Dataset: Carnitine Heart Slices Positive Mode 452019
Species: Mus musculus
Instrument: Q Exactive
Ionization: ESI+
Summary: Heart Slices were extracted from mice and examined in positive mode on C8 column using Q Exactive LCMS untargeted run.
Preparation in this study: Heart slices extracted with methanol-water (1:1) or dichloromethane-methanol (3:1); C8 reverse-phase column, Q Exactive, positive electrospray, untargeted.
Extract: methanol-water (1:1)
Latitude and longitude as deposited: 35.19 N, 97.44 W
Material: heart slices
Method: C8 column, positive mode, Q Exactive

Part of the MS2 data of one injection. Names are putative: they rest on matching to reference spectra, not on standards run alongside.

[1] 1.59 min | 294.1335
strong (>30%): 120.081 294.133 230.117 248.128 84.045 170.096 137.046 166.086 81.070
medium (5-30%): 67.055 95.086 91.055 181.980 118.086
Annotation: Tentative composition C15H20NO5+. (p = 0.69).
Peaks:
  m/z 67.055 C5H7+
  m/z 81.070 C6H9+
  m/z 84.045 C4H6NO+
  m/z 91.055 C7H7+
  m/z 95.086 C7H11+
  m/z 118.086 C5H12NO2+
  m/z 120.081 C8H10N+
  m/z 137.046 C4H9O5+
  m/z 166.086 C9H12NO2+
  m/z 230.117 C14H16NO2+
  m/z 248.128 C14H18NO3+
  m/z 294.133 C15H20NO5+ (precursor)
Ranked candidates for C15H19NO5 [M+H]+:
  6-[(1-carboxy-2-phenylethyl)amino]-6-oxohexanoic acid, O=C(O)CCCCC(=O)NC(Cc1ccccc1)C(=O)O (in silico), p=0.09
  other, p=0.91

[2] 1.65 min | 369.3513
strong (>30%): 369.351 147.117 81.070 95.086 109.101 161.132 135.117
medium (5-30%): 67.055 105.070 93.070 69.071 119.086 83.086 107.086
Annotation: The ion is best explained as C27H45+.
Peaks:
  m/z 67.055 C5H7+
  m/z 69.071 C5H9+
  m/z 81.070 C6H9+
  m/z 83.086 C6H11+
  m/z 93.070 C7H9+
  m/z 95.086 C7H11+
  m/z 105.070 C8H9+
  m/z 107.086 C8H11+
  m/z 109.101 C8H13+
  m/z 119.086 C9H11+
  m/z 135.117 C10H15+
  m/z 147.117 C11H15+
  m/z 161.132 C12H17+
  m/z 369.351 C27H45+ (precursor)

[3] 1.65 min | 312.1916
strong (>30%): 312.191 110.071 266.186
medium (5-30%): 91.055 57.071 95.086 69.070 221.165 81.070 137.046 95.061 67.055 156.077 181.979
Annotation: Ion C15H26N3O4+, likely [M+H]+ of C15H25N3O4; structure open. (p = 0.82).
Peaks:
  m/z 57.071 C4H9+
  m/z 67.055 C5H7+
  m/z 69.070 C5H9+
  m/z 81.070 C6H9+
  m/z 91.055 C7H7+
  m/z 95.061 C5H7N2+
  m/z 95.086 C7H11+
  m/z 110.071 C5H8N3+
  m/z 156.077 C6H10N3O2+
  m/z 221.165 C13H21N2O+
  m/z 266.186 C14H24N3O2+
  m/z 312.191 C15H26N3O4+ (precursor)
Ranked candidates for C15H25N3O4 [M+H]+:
  O=C(CCCCCCCCO)NC(Cc1cnc[nH]1)C(=O)O (in silico), p=0.07
  CCCCCCCC(O)C(=O)NC(Cc1cnc[nH]1)C(=O)O (in silico), p=0.06
  other, p=0.87

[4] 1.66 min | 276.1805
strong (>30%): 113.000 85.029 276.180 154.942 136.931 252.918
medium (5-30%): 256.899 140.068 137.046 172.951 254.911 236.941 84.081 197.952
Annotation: acylcarnitine; CAR 6:0;O; C13H25NO5; [M+H]+.
Peaks:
  m/z 84.081 C5H10N+
  m/z 85.029 C4H5O2+
  m/z 137.046 C4H9O5+
  m/z 276.180 C13H26NO5+ (precursor)

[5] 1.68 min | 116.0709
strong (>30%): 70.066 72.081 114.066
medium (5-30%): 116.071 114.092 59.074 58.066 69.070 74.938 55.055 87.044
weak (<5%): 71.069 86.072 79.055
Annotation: Ion formula C5H10NO2+; adduct and structure open. May be an in-source fragment. (p = 0.99).
Peaks:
  m/z 55.055 C4H7+
  m/z 58.066 C3H8N+
  m/z 70.066 C4H8N+
  m/z 72.081 C4H10N+
  m/z 87.044 C4H7O2+
  m/z 116.071 C5H10NO2+ (precursor)

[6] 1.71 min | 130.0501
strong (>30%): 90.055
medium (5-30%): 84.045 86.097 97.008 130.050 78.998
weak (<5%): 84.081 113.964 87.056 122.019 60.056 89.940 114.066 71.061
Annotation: Ion formula C5H8NO3+; adduct and structure open. (p = 0.94).
Peaks:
  m/z 84.045 C4H6NO+
  m/z 130.050 C5H8NO3+ (precursor)
Ranked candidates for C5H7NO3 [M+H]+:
  Pyroglutamic acid, O=C1CCC(C(=O)O)N1, p=0.13
  other, p=0.87

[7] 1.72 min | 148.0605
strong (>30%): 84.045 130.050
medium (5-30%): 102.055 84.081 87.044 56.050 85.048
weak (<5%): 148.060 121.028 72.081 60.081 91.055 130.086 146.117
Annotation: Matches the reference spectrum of glutamic acid. Formula C5H9NO4, ion [M+H]+, structure NC(CCC(=O)O)C(=O)O.
Peaks:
  m/z 56.050 C3H6N+
  m/z 84.045 C4H6NO+
  m/z 102.055 C4H8NO2+
  m/z 130.050 C5H8NO3+
  m/z 148.060 C5H10NO4+ (precursor)

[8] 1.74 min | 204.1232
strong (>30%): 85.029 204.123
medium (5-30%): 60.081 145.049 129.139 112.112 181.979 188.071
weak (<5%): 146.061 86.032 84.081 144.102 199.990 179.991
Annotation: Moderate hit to Acetylcarnitine, CC(=O)OC(CC(=O)O)C[N+](C)(C)C; C9H18NO4 as [M]+. The formula is firmer than the structure. Lipid shorthand: CAR 2:0. (Lipids and lipid-like molecules > Fatty Acyls).
Peaks:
  m/z 60.081 C3H10N+
  m/z 85.029 C4H5O2+
  m/z 144.102 C7H14NO2+
  m/z 145.049 C6H9O4+
  m/z 204.123 C9H18NO4+ (precursor)

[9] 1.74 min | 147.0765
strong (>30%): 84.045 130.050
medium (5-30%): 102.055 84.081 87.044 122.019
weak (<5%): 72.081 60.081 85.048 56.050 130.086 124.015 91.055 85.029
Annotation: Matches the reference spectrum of Glutamine. Formula C5H10N2O3, ion [M+H]+, structure C(CC(N)C(=O)O)C(=N)O. Compound class: Carboxylic acids and derivatives.
Peaks:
  m/z 56.050 C3H6N+
  m/z 84.045 C4H6NO+
  m/z 85.029 C4H5O2+
  m/z 102.055 C4H8NO2+
  m/z 130.050 C5H8NO3+

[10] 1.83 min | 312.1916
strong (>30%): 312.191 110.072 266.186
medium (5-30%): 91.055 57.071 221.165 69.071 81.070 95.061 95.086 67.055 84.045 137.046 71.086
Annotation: Ion C15H26N3O4+, likely [M+H]+ of C15H25N3O4; structure open. (p = 0.82).
Peaks:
  m/z 57.071 C4H9+
  m/z 67.055 C5H7+
  m/z 69.071 C5H9+
  m/z 71.086 C5H11+
  m/z 81.070 C6H9+
  m/z 84.045 C4H6NO+
  m/z 91.055 C7H7+
  m/z 95.061 C5H7N2+
  m/z 95.086 C7H11+
  m/z 110.072 C5H8N3+
  m/z 221.165 C13H21N2O+
  m/z 266.186 C14H24N3O2+
  m/z 312.191 C15H26N3O4+ (precursor)
Ranked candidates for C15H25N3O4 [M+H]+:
  O=C(CCCCCCCCO)NC(Cc1cnc[nH]1)C(=O)O (in silico), p=0.07
  CCCCCCCC(O)C(=O)NC(Cc1cnc[nH]1)C(=O)O (in silico), p=0.06
  other, p=0.87

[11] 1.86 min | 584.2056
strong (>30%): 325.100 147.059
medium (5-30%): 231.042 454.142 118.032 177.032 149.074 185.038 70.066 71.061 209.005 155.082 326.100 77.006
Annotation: Ion C21H38N5O10S2+, likely [M+H]+ of C21H37N5O10S2; structure open. (p = 0.92).
Peaks:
  m/z 70.066 C4H8N+
  m/z 71.061 C3H7N2+
  m/z 77.006 C2H5OS+
  m/z 118.032 C4H8NOS+
  m/z 147.059 C5H11N2OS+
  m/z 149.074 C5H13N2OS+
  m/z 155.082 C7H11N2O2+
  m/z 185.038 C7H9N2O2S+
Ranked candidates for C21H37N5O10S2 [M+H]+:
  CC(C)(CO)C(O)C(=O)NCCC(=O)NCCSSCC(NC(=O)CCC(N)C(=O)O)C(=O)NCC(=O)O (in silico), p=0.23
  other, p=0.77

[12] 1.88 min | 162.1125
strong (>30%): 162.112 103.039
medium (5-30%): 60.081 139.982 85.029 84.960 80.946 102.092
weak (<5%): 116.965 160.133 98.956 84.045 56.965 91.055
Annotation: Ion formula C7H16NO3+; adduct and structure open. (p = 1.00).
Peaks:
  m/z 60.081 C3H10N+
  m/z 84.045 C4H6NO+
  m/z 85.029 C4H5O2+
  m/z 91.055 C7H7+
  m/z 102.092 C5H12NO+
  m/z 103.039 C4H7O3+
  m/z 162.112 C7H16NO3+ (precursor)

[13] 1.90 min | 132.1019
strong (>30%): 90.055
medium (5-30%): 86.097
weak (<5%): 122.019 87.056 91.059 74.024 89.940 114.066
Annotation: Ion C6H14NO2+, likely [M+H]+ of C6H13NO2; structure open. (p = 0.98).
Peaks:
  m/z 86.097 C5H12N+
  m/z 90.055 C3H8NO2+
Ranked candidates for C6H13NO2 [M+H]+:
  2-(propan-2-ylamino)propanoic acid, CC(C)NC(C)C(=O)O, p=0.06
  Leucine, CC(C)CC(N)C(=O)O, p=0.05
  other, p=0.89

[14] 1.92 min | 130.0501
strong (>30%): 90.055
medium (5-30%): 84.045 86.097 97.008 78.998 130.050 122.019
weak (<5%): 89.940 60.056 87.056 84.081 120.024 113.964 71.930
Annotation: Ion formula C5H8NO3+; adduct and structure open. (p = 0.94).
Peaks:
  m/z 84.045 C4H6NO+
  m/z 130.050 C5H8NO3+ (precursor)
Ranked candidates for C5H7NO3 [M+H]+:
  Pyroglutamic acid, O=C1CCC(C(=O)O)N1, p=0.13
  other, p=0.87

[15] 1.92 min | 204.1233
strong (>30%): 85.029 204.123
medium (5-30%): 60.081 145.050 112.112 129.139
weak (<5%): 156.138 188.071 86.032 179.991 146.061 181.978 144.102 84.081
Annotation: Level 3: C9H18NO4 | [M]+ | Acetylcarnitine or isomer | CC(=O)OC(CC(=O)O)C[N+](C)(C)C.
Peaks:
  m/z 60.081 C3H10N+
  m/z 85.029 C4H5O2+
  m/z 144.102 C7H14NO2+
  m/z 145.050 C6H9O4+
  m/z 204.123 C9H18NO4+ (precursor)

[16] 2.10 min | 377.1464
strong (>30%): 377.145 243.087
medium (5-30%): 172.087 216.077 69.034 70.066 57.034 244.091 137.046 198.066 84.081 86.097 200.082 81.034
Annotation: [M+H]+ of C17H20N4O6. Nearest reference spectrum Riboflavin, [nH]1c(=O)nc2n(CC(O)C(O)C(O)CO)c3cc(C)c(C)cc3nc-2c1=O; the fit is partial, so an isomer is as likely. Compound class: Organoheterocyclic compounds > Pteridines and derivatives.
Peaks:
  m/z 57.034 C3H5O+
  m/z 69.034 C4H5O+
  m/z 81.034 C5H5O+
  m/z 172.087 C10H10N3+
  m/z 198.066 C11H8N3O+
  m/z 200.082 C11H10N3O+
  m/z 216.077 C11H10N3O2+
  m/z 377.145 C17H21N4O6+ (precursor)

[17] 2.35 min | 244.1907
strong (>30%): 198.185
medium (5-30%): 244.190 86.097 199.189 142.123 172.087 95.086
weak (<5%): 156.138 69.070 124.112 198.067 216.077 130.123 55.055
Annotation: Level 3: related to the [M+H]+ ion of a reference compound, CCC=CCCCNC(C(=O)O)C(C)C, with +CH2O (+30.0106 Da). So [M+H]+ of C13H25NO3. The link is tentative.
Peaks:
  m/z 55.055 C4H7+
  m/z 69.070 C5H9+
  m/z 86.097 C5H12N+
  m/z 95.086 C7H11+
  m/z 156.138 C9H18NO+
  m/z 198.185 C12H24NO+
  m/z 244.190 C13H26NO3+ (precursor)

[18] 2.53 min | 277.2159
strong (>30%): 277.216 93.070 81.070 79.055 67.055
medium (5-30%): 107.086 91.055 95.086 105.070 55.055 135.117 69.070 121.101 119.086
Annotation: Ion formula C18H29O2+; adduct and structure open. (p = 1.00).
Peaks:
  m/z 55.055 C4H7+
  m/z 67.055 C5H7+
  m/z 69.070 C5H9+
  m/z 79.055 C6H7+
  m/z 81.070 C6H9+
  m/z 91.055 C7H7+
  m/z 93.070 C7H9+
  m/z 95.086 C7H11+
  m/z 105.070 C8H9+
  m/z 107.086 C8H11+
  m/z 119.086 C9H11+
  m/z 121.101 C9H13+
  m/z 135.117 C10H15+
  m/z 277.216 C18H29O2+ (precursor)

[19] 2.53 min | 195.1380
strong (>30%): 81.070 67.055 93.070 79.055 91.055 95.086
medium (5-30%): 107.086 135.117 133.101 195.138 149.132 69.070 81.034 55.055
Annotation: Ion formula C12H19O2+; adduct and structure open. (p = 1.00).
Peaks:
  m/z 55.055 C4H7+
  m/z 67.055 C5H7+
  m/z 69.070 C5H9+
  m/z 79.055 C6H7+
  m/z 81.034 C5H5O+
  m/z 81.070 C6H9+
  m/z 91.055 C7H7+
  m/z 93.070 C7H9+
  m/z 95.086 C7H11+
  m/z 107.086 C8H11+
  m/z 133.101 C10H13+
  m/z 135.117 C10H15+
  m/z 149.132 C11H17+
  m/z 195.138 C12H19O2+ (precursor)

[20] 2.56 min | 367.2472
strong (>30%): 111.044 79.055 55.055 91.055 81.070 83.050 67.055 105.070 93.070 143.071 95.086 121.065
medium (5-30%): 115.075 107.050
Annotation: Ion formula C21H35O5+; adduct and structure open. (p = 0.99).
Peaks:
  m/z 55.055 C4H7+
  m/z 67.055 C5H7+
  m/z 79.055 C6H7+
  m/z 81.070 C6H9+
  m/z 83.050 C5H7O+
  m/z 91.055 C7H7+
  m/z 93.070 C7H9+
  m/z 95.086 C7H11+
  m/z 105.070 C8H9+
  m/z 107.050 C7H7O+
  m/z 111.044 C6H7O2+
  m/z 115.075 C6H11O2+
  m/z 121.065 C8H9O+
  m/z 143.071 C7H11O3+

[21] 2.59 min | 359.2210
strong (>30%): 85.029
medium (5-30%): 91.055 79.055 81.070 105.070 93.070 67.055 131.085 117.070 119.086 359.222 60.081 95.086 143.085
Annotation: Ion formula C22H31O4+; adduct and structure open. (p = 1.00).
Peaks:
  m/z 67.055 C5H7+
  m/z 79.055 C6H7+
  m/z 81.070 C6H9+
  m/z 85.029 C4H5O2+
  m/z 91.055 C7H7+
  m/z 93.070 C7H9+
  m/z 95.086 C7H11+
  m/z 105.070 C8H9+
  m/z 117.070 C9H9+
  m/z 119.086 C9H11+
  m/z 131.085 C10H11+
  m/z 143.085 C11H11+
  m/z 359.222 C22H31O4+ (precursor)

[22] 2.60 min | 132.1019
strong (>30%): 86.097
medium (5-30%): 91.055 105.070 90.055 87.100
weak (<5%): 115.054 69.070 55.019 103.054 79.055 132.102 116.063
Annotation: Ion C6H14NO2+, likely [M+H]+ of C6H13NO2; structure open. (p = 0.98).
Peaks:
  m/z 86.097 C5H12N+
  m/z 90.055 C3H8NO2+
  m/z 132.102 C6H14NO2+ (precursor)
Ranked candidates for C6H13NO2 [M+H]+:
  Leucine, CC(C)CC(N)C(=O)O, p=0.15
  Isoleucine, CCC(C)C(N)C(=O)O, p=0.04
  Norleucine, CCCCC(N)C(=O)O, p=0.04
  other, p=0.77

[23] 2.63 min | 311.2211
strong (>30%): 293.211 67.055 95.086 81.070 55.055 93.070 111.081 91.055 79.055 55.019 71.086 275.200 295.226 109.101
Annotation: The ion is best explained as C18H31O4+.
Peaks:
  m/z 55.019 C3H3O+
  m/z 55.055 C4H7+
  m/z 67.055 C5H7+
  m/z 71.086 C5H11+
  m/z 79.055 C6H7+
  m/z 81.070 C6H9+
  m/z 91.055 C7H7+
  m/z 93.070 C7H9+
  m/z 95.086 C7H11+
  m/z 109.101 C8H13+
  m/z 111.081 C7H11O+
  m/z 275.200 C18H27O2+
  m/z 293.211 C18H29O3+

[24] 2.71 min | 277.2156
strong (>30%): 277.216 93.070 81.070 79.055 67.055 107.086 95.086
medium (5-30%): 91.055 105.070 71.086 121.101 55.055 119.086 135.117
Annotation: Ion formula C18H29O2+; adduct and structure open. (p = 1.00).
Peaks:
  m/z 55.055 C4H7+
  m/z 67.055 C5H7+
  m/z 71.086 C5H11+
  m/z 79.055 C6H7+
  m/z 81.070 C6H9+
  m/z 91.055 C7H7+
  m/z 93.070 C7H9+
  m/z 95.086 C7H11+
  m/z 105.070 C8H9+
  m/z 107.086 C8H11+
  m/z 119.086 C9H11+
  m/z 121.101 C9H13+
  m/z 135.117 C10H15+
  m/z 277.216 C18H29O2+ (precursor)

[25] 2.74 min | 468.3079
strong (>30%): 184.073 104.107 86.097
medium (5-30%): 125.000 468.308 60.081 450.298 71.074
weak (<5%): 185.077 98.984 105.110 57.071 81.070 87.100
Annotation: Lipid: LPC 14:0 (C22H46NO7P, [M+H]+).
Peaks:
  m/z 60.081 C3H10N+
  m/z 86.097 C5H12N+
  m/z 104.107 C5H14NO+
  m/z 125.000 C2H6O4P+
  m/z 450.298 C22H45NO6P+
  m/z 468.308 C22H47NO7P+ (precursor)

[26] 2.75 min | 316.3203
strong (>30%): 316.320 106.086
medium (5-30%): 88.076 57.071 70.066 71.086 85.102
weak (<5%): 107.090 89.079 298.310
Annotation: Ion formula C19H42NO2+; adduct and structure open. (p = 1.00).
Peaks:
  m/z 57.071 C4H9+
  m/z 71.086 C5H11+
  m/z 85.102 C6H13+
  m/z 316.320 C19H42NO2+ (precursor)

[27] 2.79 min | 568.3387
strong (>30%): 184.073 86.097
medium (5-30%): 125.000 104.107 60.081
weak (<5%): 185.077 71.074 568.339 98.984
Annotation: Fragments are those of a lysophosphatidylcholine. Mass fits LPC 22:6, C30H50NO7P, as [M+H]+.
Peaks:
  m/z 60.081 C3H10N+
  m/z 86.097 C5H12N+
  m/z 104.107 C5H14NO+
  m/z 125.000 C2H6O4P+
  m/z 568.339 C30H51NO7P+ (precursor)

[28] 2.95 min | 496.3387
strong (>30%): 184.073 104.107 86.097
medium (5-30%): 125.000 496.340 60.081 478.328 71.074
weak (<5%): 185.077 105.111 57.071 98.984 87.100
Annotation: LPC 16:0, C24H50NO7P, [M+H]+; lysophosphatidylcholine by its class-specific fragments.
Peaks:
  m/z 60.081 C3H10N+
  m/z 86.097 C5H12N+
  m/z 104.107 C5H14NO+
  m/z 125.000 C2H6O4P+
  m/z 478.328 C24H49NO6P+
  m/z 496.340 C24H51NO7P+ (precursor)

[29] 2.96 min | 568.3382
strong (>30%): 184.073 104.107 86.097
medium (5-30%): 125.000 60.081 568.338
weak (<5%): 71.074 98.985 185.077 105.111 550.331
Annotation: lysophosphatidylcholine; LPC 22:6; C30H50NO7P; [M+H]+.
Peaks:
  m/z 60.081 C3H10N+
  m/z 86.097 C5H12N+
  m/z 98.985 H4O4P+
  m/z 104.107 C5H14NO+
  m/z 125.000 C2H6O4P+
  m/z 568.338 C30H51NO7P+ (precursor)

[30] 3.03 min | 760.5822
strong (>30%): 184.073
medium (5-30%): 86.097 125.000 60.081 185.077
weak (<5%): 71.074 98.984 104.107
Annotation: phosphatidylcholine; PC 34:1; C42H82NO8P; [M+H]+.
Peaks:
  m/z 60.081 C3H10N+
  m/z 86.097 C5H12N+
  m/z 125.000 C2H6O4P+

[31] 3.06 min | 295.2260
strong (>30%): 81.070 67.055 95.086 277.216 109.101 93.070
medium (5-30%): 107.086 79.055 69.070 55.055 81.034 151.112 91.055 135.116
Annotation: Ion formula C18H31O3+; adduct and structure open. (p = 1.00).
Peaks:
  m/z 55.055 C4H7+
  m/z 67.055 C5H7+
  m/z 69.070 C5H9+
  m/z 79.055 C6H7+
  m/z 81.034 C5H5O+
  m/z 81.070 C6H9+
  m/z 91.055 C7H7+
  m/z 93.070 C7H9+
  m/z 95.086 C7H11+
  m/z 107.086 C8H11+
  m/z 109.101 C8H13+
  m/z 135.116 C10H15+
  m/z 151.112 C10H15O+
  m/z 277.216 C18H29O2+

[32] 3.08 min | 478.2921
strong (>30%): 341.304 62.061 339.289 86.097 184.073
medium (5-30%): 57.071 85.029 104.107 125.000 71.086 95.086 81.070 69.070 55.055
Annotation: lysophosphatidylcholine; LPC 15:2; C23H44NO7P; [M+H]+.
Peaks:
  m/z 55.055 C4H7+
  m/z 57.071 C4H9+
  m/z 62.061 C2H8NO+
  m/z 69.070 C5H9+
  m/z 71.086 C5H11+
  m/z 81.070 C6H9+
  m/z 85.029 C4H5O2+
  m/z 86.097 C5H12N+
  m/z 95.086 C7H11+
  m/z 104.107 C5H14NO+
  m/z 125.000 C2H6O4P+
  m/z 339.289 C21H39O3+
  m/z 341.304 C21H41O3+

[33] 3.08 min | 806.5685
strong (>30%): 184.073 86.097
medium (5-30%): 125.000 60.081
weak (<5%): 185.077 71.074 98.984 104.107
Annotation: Fragments are those of a phosphatidylcholine. Mass fits PC 38:6, C46H80NO8P, as [M+H]+.
Peaks:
  m/z 60.081 C3H10N+
  m/z 86.097 C5H12N+
  m/z 125.000 C2H6O4P+
